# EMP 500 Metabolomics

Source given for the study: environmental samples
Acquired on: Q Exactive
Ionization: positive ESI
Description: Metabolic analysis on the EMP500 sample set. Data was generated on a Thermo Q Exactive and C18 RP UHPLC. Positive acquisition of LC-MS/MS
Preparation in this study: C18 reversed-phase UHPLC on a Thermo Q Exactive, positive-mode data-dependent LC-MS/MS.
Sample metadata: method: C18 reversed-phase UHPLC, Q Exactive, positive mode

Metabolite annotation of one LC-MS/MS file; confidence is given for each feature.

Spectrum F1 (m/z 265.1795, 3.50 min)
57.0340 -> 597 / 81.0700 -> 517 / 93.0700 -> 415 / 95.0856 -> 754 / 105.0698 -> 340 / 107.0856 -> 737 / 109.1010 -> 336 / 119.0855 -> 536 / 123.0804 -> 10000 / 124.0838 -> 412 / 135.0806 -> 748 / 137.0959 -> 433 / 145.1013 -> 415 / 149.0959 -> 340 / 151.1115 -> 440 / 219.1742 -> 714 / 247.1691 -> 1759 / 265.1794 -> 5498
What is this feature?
The ion is C16H25O3+. Estimated probability 1.00.
Fragment ions: m/z 57.0340 C3H5O+; m/z 81.0700 C6H9+; m/z 93.0700 C7H9+; m/z 95.0856 C7H11+; m/z 107.0856 C8H11+; m/z 119.0855 C9H11+; m/z 123.0804 C8H11O+; m/z 135.0806 C9H11O+; m/z 137.0959 C9H13O+; m/z 145.1013 C11H13+; m/z 151.1115 C10H15O+; m/z 219.1742 C15H23O+; m/z 247.1691 C16H23O2+; m/z 265.1794 precursor

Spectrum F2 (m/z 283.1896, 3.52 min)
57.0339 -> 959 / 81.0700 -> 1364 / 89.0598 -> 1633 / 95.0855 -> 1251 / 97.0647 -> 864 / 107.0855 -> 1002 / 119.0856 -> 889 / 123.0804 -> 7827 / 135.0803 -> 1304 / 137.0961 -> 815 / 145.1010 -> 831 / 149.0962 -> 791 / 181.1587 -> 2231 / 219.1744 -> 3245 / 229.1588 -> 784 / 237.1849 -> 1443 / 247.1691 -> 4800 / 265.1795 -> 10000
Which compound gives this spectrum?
The ion is C16H27O4+. Estimated probability 0.99.
Fragment ions: m/z 57.0339 C3H5O+; m/z 81.0700 C6H9+; m/z 95.0855 C7H11+; m/z 97.0647 C6H9O+; m/z 107.0855 C8H11+; m/z 119.0856 C9H11+; m/z 123.0804 C8H11O+; m/z 135.0803 C9H11O+; m/z 137.0961 C9H13O+; m/z 145.1010 C11H13+; m/z 149.0962 C10H13O+; m/z 181.1587 C12H21O+; m/z 219.1744 C15H23O+; m/z 229.1588 C16H21O+; m/z 237.1849 C15H25O2+; m/z 247.1691 C16H23O2+; m/z 265.1795 C16H25O3+

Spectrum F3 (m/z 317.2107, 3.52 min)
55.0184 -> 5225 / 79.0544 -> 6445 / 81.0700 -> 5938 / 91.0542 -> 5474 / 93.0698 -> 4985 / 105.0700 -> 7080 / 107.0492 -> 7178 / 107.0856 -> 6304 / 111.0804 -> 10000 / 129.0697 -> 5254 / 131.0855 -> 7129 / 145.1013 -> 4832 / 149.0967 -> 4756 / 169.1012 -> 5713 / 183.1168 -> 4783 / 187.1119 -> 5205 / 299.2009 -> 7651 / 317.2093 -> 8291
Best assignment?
The ion is C20H29O3+. Estimated probability 0.99.
Fragment ions: m/z 55.0184 C3H3O+; m/z 79.0544 C6H7+; m/z 81.0700 C6H9+; m/z 91.0542 C7H7+; m/z 93.0698 C7H9+; m/z 105.0700 C8H9+; m/z 107.0492 C7H7O+; m/z 107.0856 C8H11+; m/z 111.0804 C7H11O+; m/z 129.0697 C10H9+; m/z 131.0855 C10H11+; m/z 145.1013 C11H13+; m/z 149.0967 C10H13O+; m/z 169.1012 C13H13+; m/z 183.1168 C14H15+; m/z 187.1119 C13H15O+; m/z 299.2009 C20H27O2+; m/z 317.2093 precursor

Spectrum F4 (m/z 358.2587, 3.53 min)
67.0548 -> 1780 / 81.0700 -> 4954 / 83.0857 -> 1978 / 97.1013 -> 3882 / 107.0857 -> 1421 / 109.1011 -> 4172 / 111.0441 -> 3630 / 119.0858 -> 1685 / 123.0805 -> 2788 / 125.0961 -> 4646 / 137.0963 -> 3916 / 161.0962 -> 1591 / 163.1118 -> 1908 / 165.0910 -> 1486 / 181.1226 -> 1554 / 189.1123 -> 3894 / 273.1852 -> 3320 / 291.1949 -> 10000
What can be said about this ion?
Ion C19H36NO5+, likely [M+NH4]+ of C19H32O5; structure open. Estimated probability 0.98.
Fragment ions: m/z 67.0548 C5H7+; m/z 81.0700 C6H9+; m/z 83.0857 C6H11+; m/z 97.1013 C7H13+; m/z 107.0857 C8H11+; m/z 109.1011 C8H13+; m/z 111.0441 C6H7O2+; m/z 119.0858 C9H11+; m/z 123.0805 C8H11O+; m/z 125.0961 C8H13O+; m/z 137.0963 C9H13O+; m/z 161.0962 C11H13O+; m/z 163.1118 C11H15O+; m/z 165.0910 C10H13O2+; m/z 181.1226 C11H17O2+; m/z 189.1123 C9H17O4+; m/z 273.1852 C18H25O2+; m/z 291.1949 C18H27O3+

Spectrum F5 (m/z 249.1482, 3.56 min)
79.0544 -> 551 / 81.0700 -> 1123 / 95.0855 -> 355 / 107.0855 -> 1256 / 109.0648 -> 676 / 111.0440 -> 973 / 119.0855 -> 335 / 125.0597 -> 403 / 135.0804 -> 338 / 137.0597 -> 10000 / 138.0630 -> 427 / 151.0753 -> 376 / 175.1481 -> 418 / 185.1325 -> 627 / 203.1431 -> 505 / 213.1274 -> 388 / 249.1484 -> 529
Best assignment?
The ion is C15H21O3+. Estimated probability 1.00.
Fragment ions: m/z 79.0544 C6H7+; m/z 81.0700 C6H9+; m/z 107.0855 C8H11+; m/z 109.0648 C7H9O+; m/z 111.0440 C6H7O2+; m/z 125.0597 C7H9O2+; m/z 137.0597 C8H9O2+; m/z 175.1481 C13H19+; m/z 185.1325 C14H17+; m/z 203.1431 C14H19O+; m/z 249.1484 precursor

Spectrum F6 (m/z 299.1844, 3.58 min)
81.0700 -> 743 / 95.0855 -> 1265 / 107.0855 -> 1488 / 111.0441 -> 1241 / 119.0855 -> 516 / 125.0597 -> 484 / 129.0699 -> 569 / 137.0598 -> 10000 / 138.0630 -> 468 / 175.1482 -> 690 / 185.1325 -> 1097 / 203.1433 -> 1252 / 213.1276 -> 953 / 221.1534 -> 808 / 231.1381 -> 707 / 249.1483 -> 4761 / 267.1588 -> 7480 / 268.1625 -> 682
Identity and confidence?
Ion C16H27O5+, likely [M+H]+ of C16H26O5; structure open. Estimated probability 0.96.
Fragment ions: m/z 81.0700 C6H9+; m/z 95.0855 C7H11+; m/z 107.0855 C8H11+; m/z 111.0441 C6H7O2+; m/z 119.0855 C9H11+; m/z 125.0597 C7H9O2+; m/z 129.0699 C10H9+; m/z 137.0598 C8H9O2+; m/z 175.1482 C13H19+; m/z 185.1325 C14H17+; m/z 203.1433 C14H19O+; m/z 213.1276 C15H17O+; m/z 221.1534 C14H21O2+; m/z 231.1381 C15H19O2+; m/z 249.1483 C15H21O3+; m/z 267.1588 C15H23O4+
Possible structures for C16H26O5 [M+H]+ (probability): 0.13 9-(2-methoxy-3,4-dimethyl-5-oxofuran-2-yl)nonanoic acid, COC1(CCCCCCCCC(=O)O)OC(=O)C(C)=C1C (in silico); 0.87 something else

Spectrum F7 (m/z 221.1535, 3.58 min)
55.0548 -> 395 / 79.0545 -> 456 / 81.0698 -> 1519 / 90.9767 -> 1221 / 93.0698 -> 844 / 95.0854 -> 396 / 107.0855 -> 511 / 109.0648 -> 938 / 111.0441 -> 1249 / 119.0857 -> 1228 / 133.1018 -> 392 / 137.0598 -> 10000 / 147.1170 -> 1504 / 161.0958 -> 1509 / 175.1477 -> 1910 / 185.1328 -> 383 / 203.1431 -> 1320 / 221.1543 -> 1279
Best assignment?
The ion is C14H21O2+. Estimated probability 1.00.
Fragment ions: m/z 79.0545 C6H7+; m/z 81.0698 C6H9+; m/z 93.0698 C7H9+; m/z 107.0855 C8H11+; m/z 109.0648 C7H9O+; m/z 111.0441 C6H7O2+; m/z 119.0857 C9H11+; m/z 137.0598 C8H9O2+; m/z 147.1170 C11H15+; m/z 161.0958 C11H13O+; m/z 175.1477 C13H19+; m/z 203.1431 C14H19O+; m/z 221.1543 precursor

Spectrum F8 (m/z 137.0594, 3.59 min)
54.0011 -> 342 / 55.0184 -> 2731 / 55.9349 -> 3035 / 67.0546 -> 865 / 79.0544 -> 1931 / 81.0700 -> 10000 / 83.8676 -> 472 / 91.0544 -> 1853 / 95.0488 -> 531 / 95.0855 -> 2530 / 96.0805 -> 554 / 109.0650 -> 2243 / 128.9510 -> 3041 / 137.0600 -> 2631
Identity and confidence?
The ion is C8H9O2+. Estimated probability 1.00. May be an in-source fragment of F5.
Fragment ions: m/z 55.0184 C3H3O+; m/z 67.0546 C5H7+; m/z 79.0544 C6H7+; m/z 81.0700 C6H9+; m/z 91.0544 C7H7+; m/z 95.0488 C6H7O+; m/z 109.0650 C7H9O+; m/z 137.0600 precursor

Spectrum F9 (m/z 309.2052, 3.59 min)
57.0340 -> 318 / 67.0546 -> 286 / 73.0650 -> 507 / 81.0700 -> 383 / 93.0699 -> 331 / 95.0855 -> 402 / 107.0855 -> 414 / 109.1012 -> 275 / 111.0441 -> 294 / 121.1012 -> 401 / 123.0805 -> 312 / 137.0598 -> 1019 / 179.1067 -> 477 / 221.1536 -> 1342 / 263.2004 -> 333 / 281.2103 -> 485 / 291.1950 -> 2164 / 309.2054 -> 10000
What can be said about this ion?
Tentative composition C18H29O4+. Estimated probability 0.90.
Fragment ions: m/z 57.0340 C3H5O+; m/z 67.0546 C5H7+; m/z 73.0650 C4H9O+; m/z 81.0700 C6H9+; m/z 93.0699 C7H9+; m/z 95.0855 C7H11+; m/z 107.0855 C8H11+; m/z 109.1012 C8H13+; m/z 111.0441 C6H7O2+; m/z 121.1012 C9H13+; m/z 123.0805 C8H11O+; m/z 137.0598 C8H9O2+; m/z 179.1067 C11H15O2+; m/z 221.1536 C14H21O2+; m/z 263.2004 C17H27O2+; m/z 281.2103 C17H29O3+; m/z 291.1950 C18H27O3+; m/z 309.2054 precursor

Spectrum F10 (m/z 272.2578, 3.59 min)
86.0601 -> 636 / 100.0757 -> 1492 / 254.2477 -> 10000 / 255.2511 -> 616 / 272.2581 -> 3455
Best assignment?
Ion C16H34NO2+, likely [M+H]+ of C16H33NO2; structure open. Estimated probability 0.81.
Fragment ions: m/z 86.0601 C4H8NO+; m/z 100.0757 C5H10NO+; m/z 254.2477 C16H32NO+; m/z 272.2581 precursor
Possible structures for C16H33NO2 [M+H]+ (probability): 0.11 CCCCCCCCCCCCN1CCOC(O)C1 (in silico); 0.89 something else

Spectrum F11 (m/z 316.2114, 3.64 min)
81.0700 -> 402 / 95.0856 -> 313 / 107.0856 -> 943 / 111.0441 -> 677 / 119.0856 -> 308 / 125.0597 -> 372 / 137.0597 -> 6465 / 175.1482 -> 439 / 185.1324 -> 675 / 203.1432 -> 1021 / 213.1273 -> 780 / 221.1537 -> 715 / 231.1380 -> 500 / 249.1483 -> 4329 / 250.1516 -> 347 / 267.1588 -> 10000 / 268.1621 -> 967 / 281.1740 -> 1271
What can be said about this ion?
Ion C16H30NO5+, likely [M+NH4]+ of C16H26O5; structure open. Estimated probability 0.99.
Fragment ions: m/z 81.0700 C6H9+; m/z 107.0856 C8H11+; m/z 111.0441 C6H7O2+; m/z 137.0597 C8H9O2+; m/z 175.1482 C13H19+; m/z 185.1324 C14H17+; m/z 203.1432 C14H19O+; m/z 213.1273 C15H17O+; m/z 221.1537 C14H21O2+; m/z 231.1380 C15H19O2+; m/z 249.1483 C15H21O3+; m/z 267.1588 C15H23O4+; m/z 281.1740 C16H25O4+
Possible structures for C16H26O5 [M+NH4]+ (probability): 0.10 9-(2-methoxy-3,4-dimethyl-5-oxofuran-2-yl)nonanoic acid, COC1(CCCCCCCCC(=O)O)OC(=O)C(C)=C1C (in silico); 0.90 something else

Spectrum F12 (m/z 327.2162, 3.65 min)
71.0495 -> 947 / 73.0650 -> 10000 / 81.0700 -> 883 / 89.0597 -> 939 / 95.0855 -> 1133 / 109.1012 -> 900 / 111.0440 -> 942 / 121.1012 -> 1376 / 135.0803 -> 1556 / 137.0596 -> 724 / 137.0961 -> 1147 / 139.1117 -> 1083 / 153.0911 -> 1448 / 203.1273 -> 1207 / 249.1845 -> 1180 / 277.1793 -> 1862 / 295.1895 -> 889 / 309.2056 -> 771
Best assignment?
The ion is C18H31O5+. Estimated probability 0.98.
Fragment ions: m/z 71.0495 C4H7O+; m/z 73.0650 C4H9O+; m/z 81.0700 C6H9+; m/z 95.0855 C7H11+; m/z 109.1012 C8H13+; m/z 111.0440 C6H7O2+; m/z 121.1012 C9H13+; m/z 135.0803 C9H11O+; m/z 137.0596 C8H9O2+; m/z 137.0961 C9H13O+; m/z 139.1117 C9H15O+; m/z 153.0911 C9H13O2+; m/z 203.1273 C10H19O4+; m/z 249.1845 C16H25O2+; m/z 277.1793 C17H25O3+; m/z 295.1895 C17H27O4+; m/z 309.2056 C18H29O4+

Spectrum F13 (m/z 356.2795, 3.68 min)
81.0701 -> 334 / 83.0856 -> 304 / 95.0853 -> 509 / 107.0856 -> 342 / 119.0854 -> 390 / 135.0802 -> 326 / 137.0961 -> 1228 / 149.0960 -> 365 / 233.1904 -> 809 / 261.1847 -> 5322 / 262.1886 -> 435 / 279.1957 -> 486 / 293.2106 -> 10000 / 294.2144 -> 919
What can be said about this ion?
Ion C20H38NO4+, likely [M+NH4]+ of C20H34O4; structure open. Estimated probability 0.95.
Fragment ions: m/z 95.0853 C7H11+; m/z 137.0961 C9H13O+; m/z 261.1847 C17H25O2+; m/z 279.1957 C17H27O3+; m/z 293.2106 C18H29O3+

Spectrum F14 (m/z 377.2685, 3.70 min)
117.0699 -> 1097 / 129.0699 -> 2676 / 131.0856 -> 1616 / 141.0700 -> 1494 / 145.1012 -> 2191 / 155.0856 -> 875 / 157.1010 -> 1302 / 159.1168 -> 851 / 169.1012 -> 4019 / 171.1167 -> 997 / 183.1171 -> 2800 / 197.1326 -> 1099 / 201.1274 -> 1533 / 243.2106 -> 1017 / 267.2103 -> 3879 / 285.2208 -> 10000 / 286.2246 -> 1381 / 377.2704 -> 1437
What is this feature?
The ion is C23H37O4+. Estimated probability 0.99.
Fragment ions: m/z 117.0699 C9H9+; m/z 129.0699 C10H9+; m/z 131.0856 C10H11+; m/z 141.0700 C11H9+; m/z 145.1012 C11H13+; m/z 155.0856 C12H11+; m/z 157.1010 C12H13+; m/z 159.1168 C12H15+; m/z 169.1012 C13H13+; m/z 171.1167 C13H15+; m/z 183.1171 C14H15+; m/z 197.1326 C15H17+; m/z 201.1274 C14H17O+; m/z 243.2106 C18H27+; m/z 267.2103 C20H27+; m/z 285.2208 C20H29O+; m/z 377.2704 precursor

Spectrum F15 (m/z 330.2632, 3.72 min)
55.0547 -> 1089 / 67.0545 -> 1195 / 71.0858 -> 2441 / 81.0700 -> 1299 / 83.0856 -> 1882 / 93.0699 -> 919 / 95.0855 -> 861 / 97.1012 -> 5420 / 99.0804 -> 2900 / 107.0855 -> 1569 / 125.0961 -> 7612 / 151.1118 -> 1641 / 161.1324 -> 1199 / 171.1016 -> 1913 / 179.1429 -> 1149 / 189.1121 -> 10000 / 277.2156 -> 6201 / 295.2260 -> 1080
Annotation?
Ion C18H36NO4+, likely [M+NH4]+ of C18H32O4; structure open. Likely class: Fatty Acyls. Estimated probability 0.98.
Fragment ions: m/z 55.0547 C4H7+; m/z 67.0545 C5H7+; m/z 71.0858 C5H11+; m/z 81.0700 C6H9+; m/z 83.0856 C6H11+; m/z 93.0699 C7H9+; m/z 95.0855 C7H11+; m/z 97.1012 C7H13+; m/z 99.0804 C6H11O+; m/z 107.0855 C8H11+; m/z 125.0961 C8H13O+; m/z 151.1118 C10H15O+; m/z 161.1324 C12H17+; m/z 171.1016 C9H15O3+; m/z 179.1429 C12H19O+; m/z 189.1121 C9H17O4+; m/z 277.2156 C18H29O2+; m/z 295.2260 C18H31O3+

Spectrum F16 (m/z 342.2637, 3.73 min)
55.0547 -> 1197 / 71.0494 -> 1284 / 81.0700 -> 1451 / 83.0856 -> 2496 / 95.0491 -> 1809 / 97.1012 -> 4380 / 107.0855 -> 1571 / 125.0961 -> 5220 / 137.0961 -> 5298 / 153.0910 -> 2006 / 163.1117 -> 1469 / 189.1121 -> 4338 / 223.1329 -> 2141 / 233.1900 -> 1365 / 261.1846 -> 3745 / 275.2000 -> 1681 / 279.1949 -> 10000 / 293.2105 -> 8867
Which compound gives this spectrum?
Ion C19H36NO4+, likely [M+NH4]+ of C19H32O4; structure open. Estimated probability 0.97.
Fragment ions: m/z 55.0547 C4H7+; m/z 71.0494 C4H7O+; m/z 81.0700 C6H9+; m/z 83.0856 C6H11+; m/z 95.0491 C6H7O+; m/z 97.1012 C7H13+; m/z 107.0855 C8H11+; m/z 125.0961 C8H13O+; m/z 137.0961 C9H13O+; m/z 153.0910 C9H13O2+; m/z 163.1117 C11H15O+; m/z 189.1121 C9H17O4+; m/z 233.1900 C16H25O+; m/z 261.1846 C17H25O2+; m/z 275.2000 C18H27O2+; m/z 279.1949 C17H27O3+; m/z 293.2105 C18H29O3+

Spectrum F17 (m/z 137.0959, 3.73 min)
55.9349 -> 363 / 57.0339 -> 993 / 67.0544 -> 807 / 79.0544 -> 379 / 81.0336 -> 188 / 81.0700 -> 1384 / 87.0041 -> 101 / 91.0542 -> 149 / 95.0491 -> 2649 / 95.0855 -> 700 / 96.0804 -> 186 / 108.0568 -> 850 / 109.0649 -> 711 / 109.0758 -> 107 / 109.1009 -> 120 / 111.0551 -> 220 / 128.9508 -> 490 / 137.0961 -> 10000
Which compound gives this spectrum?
The ion is C9H13O+. Estimated probability 1.00.
Fragment ions: m/z 57.0339 C3H5O+; m/z 67.0544 C5H7+; m/z 79.0544 C6H7+; m/z 81.0336 C5H5O+; m/z 81.0700 C6H9+; m/z 91.0542 C7H7+; m/z 95.0491 C6H7O+; m/z 95.0855 C7H11+; m/z 108.0568 C7H8O+•; m/z 109.0649 C7H9O+; m/z 109.1009 C8H13+; m/z 137.0961 precursor

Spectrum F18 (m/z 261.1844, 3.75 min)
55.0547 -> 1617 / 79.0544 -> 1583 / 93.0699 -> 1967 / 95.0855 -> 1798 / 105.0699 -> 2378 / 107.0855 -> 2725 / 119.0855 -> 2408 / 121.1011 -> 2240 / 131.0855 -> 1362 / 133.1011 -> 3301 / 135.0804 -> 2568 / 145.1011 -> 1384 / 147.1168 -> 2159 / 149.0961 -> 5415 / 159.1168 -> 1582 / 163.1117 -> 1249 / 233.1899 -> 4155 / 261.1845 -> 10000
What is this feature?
The ion is C17H25O2+. Estimated probability 1.00. May be an in-source fragment of F13.
Fragment ions: m/z 55.0547 C4H7+; m/z 79.0544 C6H7+; m/z 93.0699 C7H9+; m/z 95.0855 C7H11+; m/z 105.0699 C8H9+; m/z 107.0855 C8H11+; m/z 119.0855 C9H11+; m/z 121.1011 C9H13+; m/z 131.0855 C10H11+; m/z 133.1011 C10H13+; m/z 135.0804 C9H11O+; m/z 145.1011 C11H13+; m/z 147.1168 C11H15+; m/z 149.0961 C10H13O+; m/z 159.1168 C12H15+; m/z 163.1117 C11H15O+; m/z 233.1899 C16H25O+; m/z 261.1845 precursor

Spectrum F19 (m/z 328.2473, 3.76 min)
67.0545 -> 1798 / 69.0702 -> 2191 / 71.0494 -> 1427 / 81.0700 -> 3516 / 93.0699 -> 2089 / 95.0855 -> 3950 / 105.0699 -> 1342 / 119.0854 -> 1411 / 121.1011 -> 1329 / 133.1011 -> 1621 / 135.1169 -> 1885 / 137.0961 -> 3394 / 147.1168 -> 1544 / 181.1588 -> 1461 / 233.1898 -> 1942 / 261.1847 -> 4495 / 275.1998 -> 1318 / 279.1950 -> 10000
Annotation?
Ion C18H34NO4+, likely [M+NH4]+ of C18H30O4; structure open. Estimated probability 0.99.
Fragment ions: m/z 67.0545 C5H7+; m/z 69.0702 C5H9+; m/z 71.0494 C4H7O+; m/z 81.0700 C6H9+; m/z 93.0699 C7H9+; m/z 95.0855 C7H11+; m/z 105.0699 C8H9+; m/z 119.0854 C9H11+; m/z 121.1011 C9H13+; m/z 133.1011 C10H13+; m/z 135.1169 C10H15+; m/z 137.0961 C9H13O+; m/z 147.1168 C11H15+; m/z 181.1588 C12H21O+; m/z 233.1898 C16H25O+; m/z 261.1847 C17H25O2+; m/z 275.1998 C18H27O2+; m/z 279.1950 C17H27O3+

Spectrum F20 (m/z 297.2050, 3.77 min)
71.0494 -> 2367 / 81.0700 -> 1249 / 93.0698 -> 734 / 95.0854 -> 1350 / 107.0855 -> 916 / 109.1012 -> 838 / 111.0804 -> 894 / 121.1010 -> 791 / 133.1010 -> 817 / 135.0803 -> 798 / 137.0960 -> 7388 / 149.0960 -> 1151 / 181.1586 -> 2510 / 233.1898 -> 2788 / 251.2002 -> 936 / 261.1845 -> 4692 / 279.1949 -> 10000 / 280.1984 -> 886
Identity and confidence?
The ion is C17H29O4+. Estimated probability 0.99.
Fragment ions: m/z 71.0494 C4H7O+; m/z 81.0700 C6H9+; m/z 93.0698 C7H9+; m/z 95.0854 C7H11+; m/z 107.0855 C8H11+; m/z 109.1012 C8H13+; m/z 111.0804 C7H11O+; m/z 121.1010 C9H13+; m/z 133.1010 C10H13+; m/z 135.0803 C9H11O+; m/z 137.0960 C9H13O+; m/z 149.0960 C10H13O+; m/z 181.1586 C12H21O+; m/z 233.1898 C16H25O+; m/z 251.2002 C16H27O2+; m/z 261.1845 C17H25O2+; m/z 279.1949 C17H27O3+

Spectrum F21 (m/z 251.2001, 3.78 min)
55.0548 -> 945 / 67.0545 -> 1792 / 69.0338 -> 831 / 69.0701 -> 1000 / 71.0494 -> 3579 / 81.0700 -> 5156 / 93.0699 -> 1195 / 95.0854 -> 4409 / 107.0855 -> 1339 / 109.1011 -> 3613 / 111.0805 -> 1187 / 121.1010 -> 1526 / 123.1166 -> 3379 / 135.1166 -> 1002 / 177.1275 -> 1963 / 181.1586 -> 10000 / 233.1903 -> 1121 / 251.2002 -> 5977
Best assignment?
The ion is C16H27O2+. Estimated probability 1.00.
Fragment ions: m/z 55.0548 C4H7+; m/z 67.0545 C5H7+; m/z 69.0338 C4H5O+; m/z 69.0701 C5H9+; m/z 71.0494 C4H7O+; m/z 81.0700 C6H9+; m/z 93.0699 C7H9+; m/z 95.0854 C7H11+; m/z 107.0855 C8H11+; m/z 109.1011 C8H13+; m/z 111.0805 C7H11O+; m/z 121.1010 C9H13+; m/z 123.1166 C9H15+; m/z 135.1166 C10H15+; m/z 177.1275 C12H17O+; m/z 181.1586 C12H21O+; m/z 233.1903 C16H25O+; m/z 251.2002 precursor

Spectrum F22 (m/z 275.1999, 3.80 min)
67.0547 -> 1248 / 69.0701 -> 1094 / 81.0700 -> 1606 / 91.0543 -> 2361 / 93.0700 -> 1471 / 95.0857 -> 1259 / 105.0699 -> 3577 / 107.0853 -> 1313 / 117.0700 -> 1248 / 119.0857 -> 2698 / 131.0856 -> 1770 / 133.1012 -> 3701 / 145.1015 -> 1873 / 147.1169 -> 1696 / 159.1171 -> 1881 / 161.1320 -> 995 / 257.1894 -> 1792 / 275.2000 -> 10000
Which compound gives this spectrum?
The ion is C18H27O2+. Likely class: Fatty Acyls. Estimated probability 1.00.
Fragment ions: m/z 67.0547 C5H7+; m/z 69.0701 C5H9+; m/z 81.0700 C6H9+; m/z 91.0543 C7H7+; m/z 93.0700 C7H9+; m/z 95.0857 C7H11+; m/z 105.0699 C8H9+; m/z 107.0853 C8H11+; m/z 117.0700 C9H9+; m/z 119.0857 C9H11+; m/z 131.0856 C10H11+; m/z 133.1012 C10H13+; m/z 145.1015 C11H13+; m/z 147.1169 C11H15+; m/z 159.1171 C12H15+; m/z 161.1320 C12H17+; m/z 257.1894 C18H25O+; m/z 275.2000 precursor

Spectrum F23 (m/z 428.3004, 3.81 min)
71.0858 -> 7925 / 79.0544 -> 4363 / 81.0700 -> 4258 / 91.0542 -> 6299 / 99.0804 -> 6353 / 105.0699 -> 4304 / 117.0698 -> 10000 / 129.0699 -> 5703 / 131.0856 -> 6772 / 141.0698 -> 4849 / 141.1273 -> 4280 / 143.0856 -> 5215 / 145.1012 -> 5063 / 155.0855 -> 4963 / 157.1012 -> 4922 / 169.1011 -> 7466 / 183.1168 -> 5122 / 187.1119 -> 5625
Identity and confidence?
Ion C23H42NO6+, likely [M+NH4]+ of C23H38O6; structure open. Estimated probability 0.95.
Fragment ions: m/z 71.0858 C5H11+; m/z 79.0544 C6H7+; m/z 81.0700 C6H9+; m/z 91.0542 C7H7+; m/z 99.0804 C6H11O+; m/z 105.0699 C8H9+; m/z 117.0698 C9H9+; m/z 129.0699 C10H9+; m/z 131.0856 C10H11+; m/z 141.0698 C11H9+; m/z 141.1273 C9H17O+; m/z 143.0856 C11H11+; m/z 145.1012 C11H13+; m/z 155.0855 C12H11+; m/z 157.1012 C12H13+; m/z 169.1011 C13H13+; m/z 183.1168 C14H15+; m/z 187.1119 C13H15O+

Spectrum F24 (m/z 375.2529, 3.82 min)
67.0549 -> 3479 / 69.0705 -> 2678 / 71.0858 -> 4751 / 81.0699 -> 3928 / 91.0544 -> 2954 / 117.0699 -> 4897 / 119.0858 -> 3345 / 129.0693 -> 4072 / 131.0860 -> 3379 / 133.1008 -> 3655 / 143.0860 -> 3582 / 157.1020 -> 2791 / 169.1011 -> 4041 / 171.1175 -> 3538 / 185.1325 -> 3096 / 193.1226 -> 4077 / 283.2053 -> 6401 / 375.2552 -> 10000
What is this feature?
The ion is C23H35O4+. Estimated probability 1.00.
Fragment ions: m/z 67.0549 C5H7+; m/z 69.0705 C5H9+; m/z 71.0858 C5H11+; m/z 81.0699 C6H9+; m/z 91.0544 C7H7+; m/z 117.0699 C9H9+; m/z 119.0858 C9H11+; m/z 129.0693 C10H9+; m/z 131.0860 C10H11+; m/z 133.1008 C10H13+; m/z 143.0860 C11H11+; m/z 157.1020 C12H13+; m/z 169.1011 C13H13+; m/z 171.1175 C13H15+; m/z 185.1325 C14H17+; m/z 193.1226 C12H17O2+; m/z 283.2053 C20H27O+; m/z 375.2552 precursor

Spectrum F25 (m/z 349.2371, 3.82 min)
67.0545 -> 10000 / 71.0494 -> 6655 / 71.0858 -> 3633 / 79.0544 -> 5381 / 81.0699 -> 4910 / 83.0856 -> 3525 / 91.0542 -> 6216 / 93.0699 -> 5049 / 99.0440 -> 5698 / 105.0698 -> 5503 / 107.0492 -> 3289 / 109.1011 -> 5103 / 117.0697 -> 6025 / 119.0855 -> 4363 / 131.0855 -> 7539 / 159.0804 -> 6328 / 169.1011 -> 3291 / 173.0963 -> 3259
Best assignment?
The ion is C21H33O4+. Estimated probability 1.00.
Fragment ions: m/z 67.0545 C5H7+; m/z 71.0494 C4H7O+; m/z 71.0858 C5H11+; m/z 79.0544 C6H7+; m/z 81.0699 C6H9+; m/z 83.0856 C6H11+; m/z 91.0542 C7H7+; m/z 93.0699 C7H9+; m/z 99.0440 C5H7O2+; m/z 105.0698 C8H9+; m/z 107.0492 C7H7O+; m/z 109.1011 C8H13+; m/z 117.0697 C9H9+; m/z 119.0855 C9H11+; m/z 131.0855 C10H11+; m/z 159.0804 C11H11O+; m/z 169.1011 C13H13+; m/z 173.0963 C12H13O+

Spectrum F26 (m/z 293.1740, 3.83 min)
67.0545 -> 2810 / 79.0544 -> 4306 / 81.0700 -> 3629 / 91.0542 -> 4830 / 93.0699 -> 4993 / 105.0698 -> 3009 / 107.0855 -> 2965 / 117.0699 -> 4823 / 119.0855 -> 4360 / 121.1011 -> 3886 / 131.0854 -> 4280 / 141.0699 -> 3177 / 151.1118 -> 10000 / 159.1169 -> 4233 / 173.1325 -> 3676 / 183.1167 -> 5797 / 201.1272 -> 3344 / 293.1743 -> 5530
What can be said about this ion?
The ion is C17H25O4+. Estimated probability 0.99.
Fragment ions: m/z 67.0545 C5H7+; m/z 79.0544 C6H7+; m/z 81.0700 C6H9+; m/z 91.0542 C7H7+; m/z 93.0699 C7H9+; m/z 105.0698 C8H9+; m/z 107.0855 C8H11+; m/z 117.0699 C9H9+; m/z 119.0855 C9H11+; m/z 121.1011 C9H13+; m/z 131.0854 C10H11+; m/z 141.0699 C11H9+; m/z 151.1118 C10H15O+; m/z 159.1169 C12H15+; m/z 173.1325 C13H17+; m/z 183.1167 C14H15+; m/z 201.1272 C14H17O+; m/z 293.1743 precursor

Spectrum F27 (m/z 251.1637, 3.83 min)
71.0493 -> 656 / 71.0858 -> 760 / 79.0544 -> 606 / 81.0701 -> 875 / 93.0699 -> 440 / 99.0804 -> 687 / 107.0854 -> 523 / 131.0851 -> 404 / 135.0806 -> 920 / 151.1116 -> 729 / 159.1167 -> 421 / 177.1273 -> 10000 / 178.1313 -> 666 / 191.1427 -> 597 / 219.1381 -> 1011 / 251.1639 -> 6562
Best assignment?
The ion is C15H23O3+. Estimated probability 1.00.
Fragment ions: m/z 71.0493 C4H7O+; m/z 71.0858 C5H11+; m/z 79.0544 C6H7+; m/z 81.0701 C6H9+; m/z 93.0699 C7H9+; m/z 99.0804 C6H11O+; m/z 107.0854 C8H11+; m/z 131.0851 C10H11+; m/z 135.0806 C9H11O+; m/z 151.1116 C10H15O+; m/z 159.1167 C12H15+; m/z 177.1273 C12H17O+; m/z 191.1427 C13H19O+; m/z 219.1381 C14H19O2+; m/z 251.1639 precursor

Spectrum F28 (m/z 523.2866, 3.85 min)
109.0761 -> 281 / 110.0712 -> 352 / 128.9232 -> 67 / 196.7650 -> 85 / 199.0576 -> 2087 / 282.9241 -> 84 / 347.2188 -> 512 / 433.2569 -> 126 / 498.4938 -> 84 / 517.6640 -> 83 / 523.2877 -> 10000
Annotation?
No confident match or formula.

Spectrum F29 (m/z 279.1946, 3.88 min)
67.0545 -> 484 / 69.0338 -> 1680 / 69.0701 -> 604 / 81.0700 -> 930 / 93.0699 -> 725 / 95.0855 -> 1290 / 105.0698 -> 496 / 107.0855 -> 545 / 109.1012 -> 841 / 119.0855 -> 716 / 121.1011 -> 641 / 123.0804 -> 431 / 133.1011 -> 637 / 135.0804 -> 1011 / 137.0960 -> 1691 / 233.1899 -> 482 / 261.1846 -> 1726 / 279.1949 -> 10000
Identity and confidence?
The ion is C17H27O3+. Estimated probability 0.99.
Fragment ions: m/z 67.0545 C5H7+; m/z 69.0338 C4H5O+; m/z 69.0701 C5H9+; m/z 81.0700 C6H9+; m/z 93.0699 C7H9+; m/z 95.0855 C7H11+; m/z 105.0698 C8H9+; m/z 107.0855 C8H11+; m/z 109.1012 C8H13+; m/z 119.0855 C9H11+; m/z 121.1011 C9H13+; m/z 123.0804 C8H11O+; m/z 133.1011 C10H13+; m/z 135.0804 C9H11O+; m/z 137.0960 C9H13O+; m/z 233.1899 C16H25O+; m/z 261.1846 C17H25O2+; m/z 279.1949 precursor
